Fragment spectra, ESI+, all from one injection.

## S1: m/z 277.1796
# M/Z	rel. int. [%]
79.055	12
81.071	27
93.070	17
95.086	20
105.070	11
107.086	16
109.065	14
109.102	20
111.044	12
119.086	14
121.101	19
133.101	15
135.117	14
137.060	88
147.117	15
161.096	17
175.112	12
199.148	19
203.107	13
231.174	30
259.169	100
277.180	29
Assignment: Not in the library, but it fragments like Valerenic acid (CC(=CC1CCC(C)C2CCC(C)=C12)C(=O)O) offset by +42.0106 = +C2H2O. So [M+H]+ of C17H24O3. The scaffold is a hypothesis. It comes off at 10.0 min.
Annotated peaks: 81.071 = C6H9+ (C11H16O3 lost) | 93.070 = C7H9+ (C10H16O3 lost) | 95.086 = C7H11+ (C10H14O3 lost) | 105.070 = C8H9+ (C9H16O3 lost) | 107.086 = C8H11+ (C9H14O3 lost) | 109.065 = C7H9O+ (C10H16O2 lost) | 109.102 = C8H13+ (C9H12O3 lost) | 119.086 = C9H11+ (C8H14O3 lost) | 135.117 = C10H15+ (C7H10O3 lost) | 137.060 = C8H9O2+ (C9H16O lost) | 147.117 = C11H15+ (C6H10O3 lost) | 161.096 = C11H13O+ (C6H12O2 lost) | 175.112 = C12H15O+ (C5H10O2 lost) | 199.148 = C15H19+ (C2H6O3 lost) | 203.107 = C13H15O2+ (C4H10O lost) | 231.174 = C16H23O+ (CH2O2 lost) | 259.169 = C17H23O2+ (H2O lost) | 277.180 = precursor

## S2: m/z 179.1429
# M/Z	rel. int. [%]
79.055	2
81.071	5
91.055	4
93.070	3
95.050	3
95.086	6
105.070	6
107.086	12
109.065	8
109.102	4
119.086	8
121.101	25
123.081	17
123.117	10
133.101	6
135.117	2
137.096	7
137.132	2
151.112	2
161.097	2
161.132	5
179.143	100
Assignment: Ion C12H19O+, likely [M+H]+ of C12H18O; structure open. Confidence 0.78. It comes off at 10.0 min.
Annotated peaks: 79.055 = C6H7+ (C6H12O lost) | 81.071 = C6H9+ (C6H10O lost) | 91.055 = C7H7+ (C5H12O lost) | 93.070 = C7H9+ (C5H10O lost) | 95.050 = C6H7O+ (C6H12 lost) | 95.086 = C7H11+ (C5H8O lost) | 105.070 = C8H9+ (C4H10O lost) | 107.086 = C8H11+ (C4H8O lost) | 109.065 = C7H9O+ (C5H10 lost) | 109.102 = C8H13+ (C4H6O lost) | 119.086 = C9H11+ (C3H8O lost) | 123.081 = C8H11O+ (C4H8 lost) | 123.117 = C9H15+ (C3H4O lost) | 135.117 = C10H15+ (C2H4O lost) | 137.096 = C9H13O+ (C3H6 lost) | 137.132 = C10H17+ (C2H2O lost) | 151.112 = C10H15O+ (C2H4 lost) | 161.132 = C12H17+ (H2O lost) | 179.143 = precursor

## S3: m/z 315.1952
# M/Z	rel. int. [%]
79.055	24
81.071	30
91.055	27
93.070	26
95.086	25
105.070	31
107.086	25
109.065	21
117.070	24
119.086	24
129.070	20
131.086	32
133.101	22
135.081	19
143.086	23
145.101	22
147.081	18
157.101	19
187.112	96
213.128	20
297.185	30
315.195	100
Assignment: Composition C20H27O3+; not identified further. Confidence 0.99. It comes off at 10.1 min.
Annotated peaks: 79.055 = C6H7+ | 81.071 = C6H9+ | 91.055 = C7H7+ | 93.070 = C7H9+ | 95.086 = C7H11+ | 105.070 = C8H9+ | 107.086 = C8H11+ | 109.065 = C7H9O+ | 117.070 = C9H9+ (C11H18O3 lost) | 119.086 = C9H11+ (C11H16O3 lost) | 129.070 = C10H9+ (C10H18O3 lost) | 135.081 = C9H11O+ (C11H16O2 lost) | 143.086 = C11H11+ (C9H16O3 lost) | 147.081 = C10H11O+ (C10H16O2 lost) | 157.101 = C12H13+ (C8H14O3 lost) | 187.112 = C13H15O+ (C7H12O2 lost) | 213.128 = C15H17O+ (C5H10O2 lost) | 297.185 = C20H25O2+ (H2O lost) | 315.195 = precursor

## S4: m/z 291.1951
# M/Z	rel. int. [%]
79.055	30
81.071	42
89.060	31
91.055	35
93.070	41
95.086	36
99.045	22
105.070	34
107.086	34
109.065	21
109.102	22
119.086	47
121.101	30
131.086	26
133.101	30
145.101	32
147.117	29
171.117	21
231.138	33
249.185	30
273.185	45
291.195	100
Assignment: Composition C18H27O3+; not identified further. Confidence 1.00. It comes off at 10.1 min.
Annotated peaks: 79.055 = C6H7+ | 81.071 = C6H9+ | 91.055 = C7H7+ | 93.070 = C7H9+ (C11H18O3 lost) | 95.086 = C7H11+ (C11H16O3 lost) | 99.045 = C5H7O2+ (C13H20O lost) | 105.070 = C8H9+ (C10H18O3 lost) | 107.086 = C8H11+ (C10H16O3 lost) | 109.065 = C7H9O+ (C11H18O2 lost) | 109.102 = C8H13+ (C10H14O3 lost) | 119.086 = C9H11+ (C9H16O3 lost) | 147.117 = C11H15+ (C7H12O3 lost) | 171.117 = C13H15+ (C5H12O3 lost) | 231.138 = C15H19O2+ (C3H8O lost) | 249.185 = C16H25O2+ (C2H2O lost) | 273.185 = C18H25O2+ (H2O lost) | 291.195 = precursor

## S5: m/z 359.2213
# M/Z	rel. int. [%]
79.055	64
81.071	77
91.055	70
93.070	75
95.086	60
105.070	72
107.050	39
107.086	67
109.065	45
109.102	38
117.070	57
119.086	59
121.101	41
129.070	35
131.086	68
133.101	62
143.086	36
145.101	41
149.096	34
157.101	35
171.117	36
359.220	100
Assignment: Ion C22H31O4+, likely [M+H]+ of C22H30O4; structure open. Confidence 0.96. It comes off at 10.1 min.
Chance of each structure for C22H30O4 [M+H]+: Canrenoic acid, CC12CCC(=O)C=C1C=CC1C2CCC2(C)C1CCC2(O)CCC(=O)O (0.24) | 13-epi-13-J4-NeuroP, CCC1C(=O)C=CC1C=CC(O)CC=CCC=CCC=CCCC(=O)O (0.04) | something else (0.72)
Annotated peaks: 79.055 = C6H7+ | 81.071 = C6H9+ | 91.055 = C7H7+ | 93.070 = C7H9+ | 95.086 = C7H11+ | 105.070 = C8H9+ | 107.050 = C7H7O+ | 107.086 = C8H11+ | 109.065 = C7H9O+ | 109.102 = C8H13+ | 117.070 = C9H9+ | 119.086 = C9H11+ | 129.070 = C10H9+ | 143.086 = C11H11+ | 149.096 = C10H13O+ | 157.101 = C12H13+ | 171.117 = C13H15+ (C9H16O4 lost) | 359.220 = precursor

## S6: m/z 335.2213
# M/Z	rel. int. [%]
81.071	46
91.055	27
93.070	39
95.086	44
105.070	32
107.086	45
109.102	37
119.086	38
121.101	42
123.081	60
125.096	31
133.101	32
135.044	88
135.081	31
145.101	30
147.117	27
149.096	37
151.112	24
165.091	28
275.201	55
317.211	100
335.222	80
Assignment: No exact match. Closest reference: FA 18:2;O3 ([M+H-2H2O]+ 293.2111), shifted by +42.0106 (+C2H2O). Ion formula C20H31O4+. The link is tentative. It comes off at 10.1 min.
Annotated peaks: 81.071 = C6H9+ | 91.055 = C7H7+ | 93.070 = C7H9+ | 95.086 = C7H11+ | 105.070 = C8H9+ | 107.086 = C8H11+ | 109.102 = C8H13+ | 119.086 = C9H11+ | 123.081 = C8H11O+ | 125.096 = C8H13O+ | 135.081 = C9H11O+ | 147.117 = C11H15+ (C9H16O4 lost) | 149.096 = C10H13O+ (C10H18O3 lost) | 151.112 = C10H15O+ (C10H16O3 lost) | 165.091 = C10H13O2+ (C10H18O2 lost) | 275.201 = C18H27O2+ (C2H4O2 lost) | 317.211 = C20H29O3+ (H2O lost) | 335.222 = precursor

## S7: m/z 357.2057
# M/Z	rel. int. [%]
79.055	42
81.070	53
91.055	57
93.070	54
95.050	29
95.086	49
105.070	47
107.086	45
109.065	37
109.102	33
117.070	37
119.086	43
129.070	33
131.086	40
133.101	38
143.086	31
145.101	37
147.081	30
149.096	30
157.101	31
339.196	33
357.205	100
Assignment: Composition C22H29O4+; not identified further. Confidence 1.00. It comes off at 10.1 min.
Annotated peaks: 79.055 = C6H7+ | 81.070 = C6H9+ | 91.055 = C7H7+ | 93.070 = C7H9+ | 95.050 = C6H7O+ | 95.086 = C7H11+ | 105.070 = C8H9+ | 107.086 = C8H11+ | 109.065 = C7H9O+ | 109.102 = C8H13+ | 117.070 = C9H9+ | 119.086 = C9H11+ | 129.070 = C10H9+ | 143.086 = C11H11+ | 147.081 = C10H11O+ | 149.096 = C10H13O+ | 157.101 = C12H13+ | 339.196 = C22H27O3+ (H2O lost) | 357.205 = precursor

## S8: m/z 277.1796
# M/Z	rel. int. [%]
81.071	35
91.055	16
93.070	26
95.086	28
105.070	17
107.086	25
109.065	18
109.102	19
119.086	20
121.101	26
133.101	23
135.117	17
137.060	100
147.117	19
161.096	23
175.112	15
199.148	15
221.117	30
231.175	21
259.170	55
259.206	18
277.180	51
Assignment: Composition C17H25O3+; not identified further. Confidence 1.00. It comes off at 10.1 min.
Annotated peaks: 81.071 = C6H9+ (C11H16O3 lost) | 91.055 = C7H7+ (C10H18O3 lost) | 93.070 = C7H9+ (C10H16O3 lost) | 95.086 = C7H11+ (C10H14O3 lost) | 105.070 = C8H9+ (C9H16O3 lost) | 107.086 = C8H11+ (C9H14O3 lost) | 109.065 = C7H9O+ (C10H16O2 lost) | 109.102 = C8H13+ (C9H12O3 lost) | 119.086 = C9H11+ (C8H14O3 lost) | 135.117 = C10H15+ (C7H10O3 lost) | 137.060 = C8H9O2+ (C9H16O lost) | 147.117 = C11H15+ (C6H10O3 lost) | 161.096 = C11H13O+ (C6H12O2 lost) | 175.112 = C12H15O+ (C5H10O2 lost) | 199.148 = C15H19+ (C2H6O3 lost) | 221.117 = C13H17O3+ (C4H8 lost) | 231.175 = C16H23O+ (CH2O2 lost) | 259.170 = C17H23O2+ (H2O lost) | 277.180 = precursor

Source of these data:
Source given for the study: environmental samples
MS platform: Q Exactive
Material: seawater dissolved organic matter
Method: DDA acquisition, positive mode
Study: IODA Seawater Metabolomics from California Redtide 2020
